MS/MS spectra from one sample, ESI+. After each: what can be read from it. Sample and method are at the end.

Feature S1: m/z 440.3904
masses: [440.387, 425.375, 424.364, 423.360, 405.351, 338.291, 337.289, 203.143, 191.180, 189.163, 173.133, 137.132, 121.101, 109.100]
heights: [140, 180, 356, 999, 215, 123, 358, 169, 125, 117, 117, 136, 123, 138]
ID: C30H50NO+; most likely C30H46O as [M+NH4]+. No structure assigned. Estimated probability 0.93. RT = 973 s.
Annotated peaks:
  109.100 C8H13+
  173.133 C13H17+
  203.143 C14H19O+
  337.289 C25H37+ (C5H13NO lost)
  405.351 C30H45+ (H2O + NH3 lost)
  423.360 C30H47O+ (NH3 lost)
  440.387 C30H50NO+ precursor

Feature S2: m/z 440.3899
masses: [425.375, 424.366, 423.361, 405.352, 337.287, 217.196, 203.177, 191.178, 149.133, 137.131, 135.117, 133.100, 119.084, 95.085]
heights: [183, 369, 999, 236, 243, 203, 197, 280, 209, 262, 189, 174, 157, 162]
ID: C30H50NO+; most likely C30H46O as [M+NH4]+. No structure assigned. Estimated probability 0.80. RT = 974 s.
Annotated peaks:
  95.085 C7H11+
  119.084 C9H11+
  133.100 C10H13+
  217.196 C16H25+
  337.287 C25H37+ (C5H13NO lost)
  405.352 C30H45+ (H2O + NH3 lost)
  423.361 C30H47O+ (NH3 lost)

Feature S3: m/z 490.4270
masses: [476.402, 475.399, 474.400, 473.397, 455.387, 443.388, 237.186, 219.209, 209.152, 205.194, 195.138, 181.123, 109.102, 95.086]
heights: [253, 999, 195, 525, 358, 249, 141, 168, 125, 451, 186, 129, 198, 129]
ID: Composition C31H56NO3+; not identified further. Estimated probability 0.96. RT = 981 s.
Annotated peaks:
  95.086 C7H11+
  109.102 C8H13+
  181.123 C11H17O2+
  195.138 C12H19O2+
  205.194 C15H25+
  209.152 C13H21O2+
  219.209 C16H27+
  237.186 C15H25O2+
  443.388 C30H51O2+ (CH5NO lost)
  455.387 C31H51O2+ (H2O + NH3 lost)
  473.397 C31H53O3+ (NH3 lost)

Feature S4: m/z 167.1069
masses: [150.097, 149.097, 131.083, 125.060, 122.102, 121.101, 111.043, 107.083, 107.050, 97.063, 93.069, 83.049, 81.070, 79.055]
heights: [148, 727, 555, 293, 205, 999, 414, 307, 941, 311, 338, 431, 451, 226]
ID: Composition C10H15O2+; not identified further. Estimated probability 1.00. RT = 981 s.
Annotated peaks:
  79.055 C6H7+ (C4H8O2 lost)
  81.070 C6H9+ (C4H6O2 lost)
  83.049 C5H7O+ (C5H8O lost)
  93.069 C7H9+ (C3H6O2 lost)
  97.063 C6H9O+ (C4H6O lost)
  107.050 C7H7O+ (C3H8O lost)
  111.043 C6H7O2+ (C4H8 lost)
  125.060 C7H9O2+ (C3H6 lost)
  149.097 C10H13O+ (H2O lost)

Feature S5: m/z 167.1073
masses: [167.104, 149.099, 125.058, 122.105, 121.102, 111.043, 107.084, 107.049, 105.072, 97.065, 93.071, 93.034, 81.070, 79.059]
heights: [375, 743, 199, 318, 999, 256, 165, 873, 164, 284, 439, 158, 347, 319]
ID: Composition C10H15O2+; not identified further. Estimated probability 1.00. RT = 986 s.
Annotated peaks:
  81.070 C6H9+ (C4H6O2 lost)
  93.034 C6H5O+ (C4H10O lost)
  93.071 C7H9+ (C3H6O2 lost)
  97.065 C6H9O+ (C4H6O lost)
  107.049 C7H7O+ (C3H8O lost)
  107.084 C8H11+ (C2H4O2 lost)
  111.043 C6H7O2+ (C4H8 lost)
  125.058 C7H9O2+ (C3H6 lost)

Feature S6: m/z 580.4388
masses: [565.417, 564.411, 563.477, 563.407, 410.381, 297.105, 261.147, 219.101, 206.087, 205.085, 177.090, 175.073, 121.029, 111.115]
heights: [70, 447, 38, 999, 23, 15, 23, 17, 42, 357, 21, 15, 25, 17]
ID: C37H58NO4+; most likely C37H54O4 as [M+NH4]+. No structure assigned. Likely class: Prenol lipids. Estimated probability 0.99. RT = 993 s.
Annotated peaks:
  205.085 C12H13O3+
  563.407 C37H55O4+ (NH3 lost)
Chance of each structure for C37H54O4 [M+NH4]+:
  Cc1c(C)c2c(c3c1OC(C)(CCCC(C)CCCC(C)CCCC(C)C)CC3)C(c1ccc(O)cc1)CC(=O)O2, p=0.13
  something else, p=0.87

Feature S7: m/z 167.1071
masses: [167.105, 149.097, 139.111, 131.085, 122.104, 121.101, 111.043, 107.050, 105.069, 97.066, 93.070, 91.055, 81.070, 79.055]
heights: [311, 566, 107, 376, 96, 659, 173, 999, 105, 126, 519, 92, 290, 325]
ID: Composition C10H15O2+; not identified further. Estimated probability 1.00. RT = 1001 s.
Annotated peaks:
  79.055 C6H7+ (C4H8O2 lost)
  81.070 C6H9+ (C4H6O2 lost)
  91.055 C7H7+ (C3H8O2 lost)
  93.070 C7H9+ (C3H6O2 lost)
  97.066 C6H9O+ (C4H6O lost)
  105.069 C8H9+ (C2H6O2 lost)
  107.050 C7H7O+ (C3H8O lost)
  111.043 C6H7O2+ (C4H8 lost)
  131.085 C10H11+ (2 H2O lost)
  139.111 C9H15O+ (CO lost)
  149.097 C10H13O+ (H2O lost)
  167.105 C10H15O2+ precursor

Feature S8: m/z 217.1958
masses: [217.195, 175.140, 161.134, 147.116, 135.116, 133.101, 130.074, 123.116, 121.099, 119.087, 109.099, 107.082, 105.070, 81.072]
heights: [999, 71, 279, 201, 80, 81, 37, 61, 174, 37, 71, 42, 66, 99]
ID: Composition C16H25+; not identified further. Estimated probability 1.00. RT = 1001 s.
Annotated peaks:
  105.070 C8H9+ (C8H16 lost)
  133.101 C10H13+ (C6H12 lost)
  147.116 C11H15+ (C5H10 lost)
  161.134 C12H17+ (C4H8 lost)
  217.195 C16H25+ precursor

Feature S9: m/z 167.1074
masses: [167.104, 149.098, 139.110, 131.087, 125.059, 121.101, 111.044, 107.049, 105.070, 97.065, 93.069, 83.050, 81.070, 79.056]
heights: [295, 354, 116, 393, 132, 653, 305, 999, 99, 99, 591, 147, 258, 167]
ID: Composition C10H15O2+; not identified further. Estimated probability 1.00. RT = 1002 s.
Annotated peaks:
  79.056 C6H7+ (C4H8O2 lost)
  81.070 C6H9+ (C4H6O2 lost)
  83.050 C5H7O+ (C5H8O lost)
  93.069 C7H9+ (C3H6O2 lost)
  97.065 C6H9O+ (C4H6O lost)
  105.070 C8H9+ (C2H6O2 lost)
  107.049 C7H7O+ (C3H8O lost)
  111.044 C6H7O2+ (C4H8 lost)
  125.059 C7H9O2+ (C3H6 lost)
  131.087 C10H11+ (2 H2O lost)
  139.110 C9H15O+ (CO lost)
  149.098 C10H13O+ (H2O lost)

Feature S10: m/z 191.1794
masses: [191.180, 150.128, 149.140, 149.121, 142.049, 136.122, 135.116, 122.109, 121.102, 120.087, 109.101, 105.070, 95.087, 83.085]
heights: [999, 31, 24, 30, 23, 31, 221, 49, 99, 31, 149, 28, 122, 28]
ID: Composition C14H23+; not identified further. Estimated probability 1.00. RT = 1004 s.
Annotated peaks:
  83.085 C6H11+ (C8H12 lost)
  95.087 C7H11+ (C7H12 lost)
  105.070 C8H9+ (C6H14 lost)
  109.101 C8H13+ (C6H10 lost)
Chance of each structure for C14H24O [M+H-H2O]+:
  CC1(C)CCCC2(C)C(CO)=CCCC12, p=0.10
  something else, p=0.90

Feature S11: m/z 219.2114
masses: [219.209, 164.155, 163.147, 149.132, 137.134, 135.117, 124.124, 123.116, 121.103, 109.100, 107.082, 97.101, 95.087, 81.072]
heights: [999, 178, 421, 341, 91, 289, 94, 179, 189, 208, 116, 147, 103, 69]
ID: Composition C16H27+; not identified further. Estimated probability 1.00. RT = 1005 s.
Annotated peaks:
  95.087 C7H11+ (C9H16 lost)
  97.101 C7H13+ (C9H14 lost)
  109.100 C8H13+ (C8H14 lost)
  219.209 C16H27+ precursor

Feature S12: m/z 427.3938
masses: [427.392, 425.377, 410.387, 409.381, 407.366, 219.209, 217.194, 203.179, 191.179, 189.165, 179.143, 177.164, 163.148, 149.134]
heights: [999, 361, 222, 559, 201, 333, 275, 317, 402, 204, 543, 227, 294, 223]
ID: C30H51O+; most likely C30H50O as [M+H]+. No structure assigned. Likely class: Prenol lipids. Estimated probability 0.85. RT = 1005 s.
Annotated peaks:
  179.143 C12H19O+
  217.194 C16H25+
  219.209 C16H27+
  409.381 C30H49+ (H2O lost)
  427.392 C30H51O+ precursor

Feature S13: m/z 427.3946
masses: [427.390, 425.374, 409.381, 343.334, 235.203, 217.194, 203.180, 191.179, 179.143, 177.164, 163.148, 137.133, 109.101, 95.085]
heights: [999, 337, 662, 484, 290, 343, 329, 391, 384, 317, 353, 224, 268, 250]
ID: Composition C30H51O+; not identified further. Estimated probability 1.00. RT = 1007 s.
Annotated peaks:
  95.085 C7H11+
  109.101 C8H13+
  179.143 C12H19O+
  217.194 C16H25+
  235.203 C16H27O+ (C14H24 lost)
  343.334 C25H43+ (C5H8O lost)
  409.381 C30H49+ (H2O lost)
  427.390 C30H51O+ precursor

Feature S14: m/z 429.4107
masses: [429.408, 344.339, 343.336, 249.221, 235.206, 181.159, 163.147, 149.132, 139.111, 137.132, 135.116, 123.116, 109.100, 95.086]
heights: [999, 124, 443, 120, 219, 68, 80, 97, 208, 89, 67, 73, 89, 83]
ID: Best ion formula, uncertain: C30H53O+. Another ion of the same compound would help confirm this. Estimated probability 0.86. RT = 1010 s.
Annotated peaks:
  95.086 C7H11+
  109.100 C8H13+
  139.111 C9H15O+
  181.159 C12H21O+
  235.206 C16H27O+ (C14H26 lost)
  249.221 C17H29O+ (C13H24 lost)
  343.336 C25H43+ (C5H10O lost)
  429.408 C30H53O+ precursor

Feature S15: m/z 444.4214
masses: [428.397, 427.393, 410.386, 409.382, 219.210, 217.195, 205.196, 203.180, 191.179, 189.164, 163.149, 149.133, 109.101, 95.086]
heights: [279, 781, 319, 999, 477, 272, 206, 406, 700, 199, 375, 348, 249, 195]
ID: Composition C30H54NO+; not identified further. Another ion of the same compound would help confirm this. Estimated probability 0.95. RT = 1012 s.
Annotated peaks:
  95.086 C7H11+
  109.101 C8H13+
  205.196 C15H25+
  217.195 C16H25+
  219.210 C16H27+
  409.382 C30H49+ (H2O + NH3 lost)
  427.393 C30H51O+ (NH3 lost)

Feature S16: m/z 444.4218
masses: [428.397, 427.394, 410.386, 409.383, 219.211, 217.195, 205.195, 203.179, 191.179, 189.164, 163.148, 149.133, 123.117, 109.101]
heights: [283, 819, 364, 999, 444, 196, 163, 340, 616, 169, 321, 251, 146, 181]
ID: Best ion formula, uncertain: C30H54NO+. Another ion of the same compound would help confirm this. Estimated probability 0.89. RT = 1013 s.
Annotated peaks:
  109.101 C8H13+
  205.195 C15H25+
  217.195 C16H25+
  219.211 C16H27+
  409.383 C30H49+ (H2O + NH3 lost)
  427.394 C30H51O+ (NH3 lost)

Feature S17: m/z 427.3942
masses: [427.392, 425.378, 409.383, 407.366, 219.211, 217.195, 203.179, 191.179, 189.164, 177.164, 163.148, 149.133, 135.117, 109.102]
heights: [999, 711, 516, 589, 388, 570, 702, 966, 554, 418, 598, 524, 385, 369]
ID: Composition C30H51O+; not identified further. Likely class: Prenol lipids. Estimated probability 1.00. RT = 1018 s.
Annotated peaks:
  109.102 C8H13+
  217.195 C16H25+
  219.211 C16H27+
  409.383 C30H49+ (H2O lost)
  427.392 C30H51O+ precursor

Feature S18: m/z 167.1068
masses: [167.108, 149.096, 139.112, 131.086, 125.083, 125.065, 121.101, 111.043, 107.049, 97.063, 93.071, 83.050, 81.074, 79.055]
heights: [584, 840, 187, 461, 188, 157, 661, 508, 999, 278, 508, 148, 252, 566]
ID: Composition C10H15O2+; not identified further. Estimated probability 1.00. RT = 1018 s.
Annotated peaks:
  79.055 C6H7+ (C4H8O2 lost)
  83.050 C5H7O+ (C5H8O lost)
  93.071 C7H9+ (C3H6O2 lost)
  97.063 C6H9O+ (C4H6O lost)
  107.049 C7H7O+ (C3H8O lost)
  111.043 C6H7O2+ (C4H8 lost)
  131.086 C10H11+ (2 H2O lost)
  139.112 C9H15O+ (CO lost)
  149.096 C10H13O+ (H2O lost)
  167.108 C10H15O2+ precursor

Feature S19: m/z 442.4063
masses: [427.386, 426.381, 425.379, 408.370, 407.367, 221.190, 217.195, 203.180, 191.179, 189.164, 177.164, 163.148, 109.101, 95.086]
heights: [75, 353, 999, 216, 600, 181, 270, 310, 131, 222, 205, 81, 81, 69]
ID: Best ion formula, uncertain: C30H52NO+. Another ion of the same compound would help confirm this. Estimated probability 0.78. RT = 1019 s.
Annotated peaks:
  95.086 C7H11+
  109.101 C8H13+
  217.195 C16H25+
  221.190 C15H25O+
  407.367 C30H47+ (H2O + NH3 lost)
  425.379 C30H49O+ (NH3 lost)

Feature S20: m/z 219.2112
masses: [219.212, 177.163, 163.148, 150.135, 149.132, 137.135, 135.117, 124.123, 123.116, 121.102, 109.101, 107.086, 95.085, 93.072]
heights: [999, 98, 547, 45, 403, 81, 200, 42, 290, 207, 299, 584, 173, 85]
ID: Composition C16H27+; not identified further. Estimated probability 0.92. RT = 1024 s.
Annotated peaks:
  93.072 C7H9+ (C9H18 lost)
  95.085 C7H11+ (C9H16 lost)
  107.086 C8H11+ (C8H16 lost)
  109.101 C8H13+ (C8H14 lost)
  219.212 C16H27+ precursor

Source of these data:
Organism: Euphorbia platyclada
MS platform: Maxis II q-TOF
Preparation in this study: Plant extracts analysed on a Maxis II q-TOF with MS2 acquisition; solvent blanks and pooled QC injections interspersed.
Material: stem
Title: Various plant parts
Tags: Euphorbia, LC-MS
